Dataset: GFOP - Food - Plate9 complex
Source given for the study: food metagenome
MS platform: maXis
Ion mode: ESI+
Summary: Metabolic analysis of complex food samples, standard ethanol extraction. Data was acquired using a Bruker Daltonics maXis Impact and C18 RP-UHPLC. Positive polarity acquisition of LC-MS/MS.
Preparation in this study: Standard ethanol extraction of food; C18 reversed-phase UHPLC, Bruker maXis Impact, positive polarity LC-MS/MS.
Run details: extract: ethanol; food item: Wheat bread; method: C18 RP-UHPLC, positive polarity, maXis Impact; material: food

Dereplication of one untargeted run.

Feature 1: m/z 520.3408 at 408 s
520.341 (0.240) precursor / 502.330 (0.052) C26H49NO6P+ (H2O lost) / 185.077 (0.065) / 184.074 (1.000) C5H15NO4P+ / 125.000 (0.063) C2H6O4P+ / 104.108 (0.211) C5H14NO+
lysophosphatidylcholine; LPC 18:2; C26H50NO7P; [M+H]+. Double-bond position and branching are not determined.

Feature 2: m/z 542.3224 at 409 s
542.322 (0.182) / 502.331 (0.084) C26H49NO6P+ (HNaO lost) / 484.252 (0.250) / 483.249 (1.000) C23H41NaO7P+ (C3H9N lost) / 473.196 (0.067) / 337.274 (0.141) C21H37O3+ / 337.206 (0.050) / 184.074 (0.085) / 146.982 (0.160) C2H5NaO4P+ / 104.107 (0.381) C5H14NO+
Ion C26H50NNaO7P+, likely [M+Na]+ of C26H50NO7P; structure open. Likely class: Glycerophospholipids.

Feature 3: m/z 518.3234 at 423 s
459.248 (0.134) C21H41NaO7P+ (C3H9N lost) / 353.201 (0.109) / 335.191 (0.143) / 184.074 (1.000) / 125.001 (0.049) / 104.107 (0.065) C5H14NO+
The ion is C24H50NNaO7P+. Likely class: Glycerophospholipids.

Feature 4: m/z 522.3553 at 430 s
522.356 (0.303) precursor / 504.344 (0.068) / 339.289 (0.053) / 185.077 (0.088) / 184.074 (1.000) C5H15NO4P+ / 125.000 (0.049) C2H6O4P+ / 104.108 (0.229) C5H14NO+
Level 3: LPC 18:1 | C26H52NO7P | [M+H]+.

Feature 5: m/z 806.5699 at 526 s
806.568 (0.665) precursor / 751.512 (0.048) / 749.509 (0.057) / 748.495 (0.178) / 747.493 (0.380) / 627.532 (0.118) / 625.522 (0.047) C41H69O4+ / 624.505 (0.245) / 623.502 (0.360) C34H72O7P+ / 621.487 (0.050) C34H70O7P+ / 602.532 (0.104) C42H68NO+ / 601.515 (0.111) / 185.078 (0.102) / 184.074 (1.000) C5H15NO4P+ / 146.983 (0.562)
Ion C46H81NO8P+, likely [M+H]+ of C46H80NO8P; structure open. Likely class: Glycerophospholipids.

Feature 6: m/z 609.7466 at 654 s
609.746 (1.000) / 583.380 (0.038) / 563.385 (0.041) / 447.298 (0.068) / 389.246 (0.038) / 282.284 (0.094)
No confident match or formula.

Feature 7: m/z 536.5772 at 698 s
536.581 (1.000) precursor / 284.295 (0.050) C18H38NO+ / 282.315 (0.029) / 282.281 (0.047) C18H36NO+ / 270.313 (0.027) / 133.975 (0.022)
The ion is C36H74NO+.
